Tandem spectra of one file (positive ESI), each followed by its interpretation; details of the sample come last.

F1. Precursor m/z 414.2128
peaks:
  379.175: 100  # C20H27O7+
  361.165: 63  # C20H25O6+
  333.170: 58  # C19H25O5+
  397.189: 44
  315.159: 41  # C19H23O4+
  351.181: 40  # C19H27O6+
  365.160: 37  # C19H25O7+
  319.154: 35  # C18H23O5+
  301.144: 31  # C18H21O4+
  361.202: 30
  347.149: 29  # C19H23O6+
  287.165: 28  # C18H23O3+
  273.149: 25  # C17H21O3+
  343.154: 24  # C20H23O5+
Likely formula C20H28O8 ([M+NH4]+, ion C20H32NO8+). Retention 7.0 min.

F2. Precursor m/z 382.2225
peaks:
  347.186: 100  # C20H27O5+
  347.149: 72
  365.159: 69
  329.175: 64  # C20H25O4+
  365.197: 53  # C20H29O6+
  319.154: 44  # C18H23O5+
  301.180: 43  # C19H25O3+
  301.144: 36  # C18H21O4+
  283.170: 34  # C19H23O2+
  319.191: 26  # C19H27O4+
  329.138: 26
  287.164: 24  # C18H23O3+
  311.165: 23  # C20H23O3+
  273.149: 20  # C17H21O3+
Likely formula C20H28O6 ([M+NH4]+, ion C20H32NO6+). Retention 7.0 min.

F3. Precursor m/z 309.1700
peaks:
  291.159: 100  # C17H23O4+
  309.170: 85  # C17H25O5+ precursor
  245.154: 73  # C16H21O2+
  273.149: 60  # C17H21O3+
  107.086: 60  # C8H11+
  133.101: 59
  145.101: 58
  119.086: 56  # C9H11+
  121.101: 55  # C9H13+
  231.138: 54  # C15H19O2+
  159.117: 52  # C12H15+
  249.149: 51  # C15H21O3+
  291.123: 51
  171.117: 51  # C13H15+
Best ion formula, uncertain: C17H25O5+. Retention 7.0 min.

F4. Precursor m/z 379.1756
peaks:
  379.175: 100  # C20H27O7+ precursor
  361.165: 76  # C20H25O6+
  315.159: 62  # C19H23O4+
  343.154: 54  # C20H23O5+
  107.086: 54  # C8H11+
  362.165: 49
  361.202: 48
  343.191: 46
  145.101: 45
  255.138: 44  # C17H19O2+
  109.065: 43  # C7H9O+
  119.086: 43  # C9H11+
  157.102: 41  # C12H13+
  121.101: 40  # C9H13+
The ion is C20H27O7+. Retention 7.0 min.

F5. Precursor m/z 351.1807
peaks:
  333.170: 100  # C19H25O5+
  351.181: 82  # C19H27O6+ precursor
  287.164: 70  # C18H23O3+
  315.159: 65  # C19H23O4+
  333.207: 62
  315.196: 55
  119.086: 52  # C9H11+
  107.086: 49  # C8H11+
  159.117: 49  # C12H15+
  121.101: 48  # C9H13+
  269.154: 47  # C18H21O2+
  171.117: 47  # C13H15+
  157.101: 47  # C12H13+
  145.101: 46
The ion is C19H27O6+. Retention 6.9 min.

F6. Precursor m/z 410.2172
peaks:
  375.181: 100  # C21H27O6+
  357.170: 61  # C21H25O5+
  329.175: 55  # C20H25O4+
  393.192: 53  # C21H29O7+
  375.142: 39
  393.153: 36
  347.186: 32  # C20H27O5+
  311.164: 29  # C20H23O3+
  315.159: 25  # C19H23O4+
  283.170: 24  # C19H23O2+
  269.154: 24  # C18H21O2+
  333.170: 23  # C19H25O5+
  347.149: 23  # C19H23O6+
  357.208: 23
Likely formula C21H28O7 ([M+NH4]+, ion C21H32NO7+). Retention 6.9 min.

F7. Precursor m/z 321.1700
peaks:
  321.170: 100  # C18H25O5+ precursor
  303.159: 92  # C18H23O4+
  285.149: 55  # C18H21O3+
  257.154: 51  # C17H21O2+
  243.138: 46  # C16H19O2+
  275.165: 45  # C17H23O3+
  261.149: 39  # C16H21O3+
  123.081: 35  # C8H11O+
  201.127: 33  # C14H17O+
  157.101: 32  # C12H13+
  133.101: 31
  215.143: 31  # C15H19O+
  145.101: 31
  159.117: 31  # C12H15+
The ion is C18H25O5+. Retention 6.9 min.

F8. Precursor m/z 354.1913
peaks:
  319.155: 100  # C18H23O5+
  337.166: 79  # C18H25O6+
  273.150: 48  # C17H21O3+
  319.192: 48
  291.159: 48  # C17H23O4+
  301.145: 40  # C18H21O4+
  301.181: 32
  245.154: 26  # C16H21O2+
  239.144: 19  # C17H19O+
  255.139: 19
  231.138: 17  # C15H19O2+
  337.202: 17
  259.134: 15  # C16H19O3+
  283.171: 15
Likely formula C18H24O6 ([M+NH4]+, ion C18H28NO6+). Retention 6.9 min.

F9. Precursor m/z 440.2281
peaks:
  405.192: 100  # C22H29O7+
  387.181: 68  # C22H27O6+
  359.186: 58  # C21H27O5+
  341.176: 40  # C21H25O4+
  423.210: 40
  369.170: 35  # C22H25O5+
  377.198: 33
  345.171: 29  # C20H25O5+
  405.152: 29
  327.160: 28  # C20H23O4+
  313.181: 26  # C20H25O3+
  107.086: 22  # C8H11+
  387.220: 22
  369.208: 22
Likely formula C22H30O8 ([M+NH4]+, ion C22H34NO8+). Retention 7.0 min.

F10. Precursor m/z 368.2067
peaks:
  333.170: 100  # C19H25O5+
  351.181: 82  # C19H27O6+
  315.159: 54  # C19H23O4+
  287.165: 52  # C18H23O3+
  305.175: 43  # C18H25O4+
  351.143: 28
  269.154: 23  # C18H21O2+
  333.207: 23
  333.133: 22
  259.170: 20  # C17H23O2+
  315.196: 20
  245.154: 18  # C16H21O2+
  305.139: 18  # C17H21O5+
  273.149: 17  # C17H21O3+
Likely formula C19H26O6 ([M+NH4]+, ion C19H30NO6+). Retention 7.0 min.

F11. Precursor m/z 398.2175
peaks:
  363.181: 100  # C20H27O6+
  345.170: 75  # C20H25O5+
  317.175: 60  # C19H25O4+
  381.192: 47  # C20H29O7+
  363.143: 44
  381.153: 41
  299.165: 38  # C19H23O3+
  335.149: 37  # C18H23O6+
  335.186: 32  # C19H27O5+
  327.160: 28  # C20H23O4+
  321.170: 27  # C18H25O5+
  303.159: 27  # C18H23O4+
  271.170: 26  # C18H23O2+
  317.139: 25  # C18H21O5+
Likely formula C20H28O7 ([M+NH4]+, ion C20H32NO7+). Retention 7.0 min.

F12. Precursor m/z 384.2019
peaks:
  349.165: 100  # C19H25O6+
  367.175: 71  # C19H27O7+
  303.159: 62  # C18H23O4+
  331.154: 60  # C19H23O5+
  331.191: 56
  321.170: 50  # C18H25O5+
  349.202: 50
  285.149: 32  # C18H21O3+
  285.185: 29
  257.154: 29  # C17H21O2+
  289.144: 28  # C17H21O4+
  307.154: 26  # C17H23O5+
  303.196: 26
  243.138: 23  # C16H19O2+
Likely formula C19H26O7 ([M+NH4]+, ion C19H30NO7+). Retention 6.9 min.

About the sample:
Source given for the study: environmental samples
Acquired on: Q Exactive
Study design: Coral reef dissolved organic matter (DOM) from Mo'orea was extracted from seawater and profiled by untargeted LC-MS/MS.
Setting: coral reef, Mo'orea
Method: Q Exactive LC-MS/MS, PPL extract
Material: seawater DOM (PPL extract)
Study: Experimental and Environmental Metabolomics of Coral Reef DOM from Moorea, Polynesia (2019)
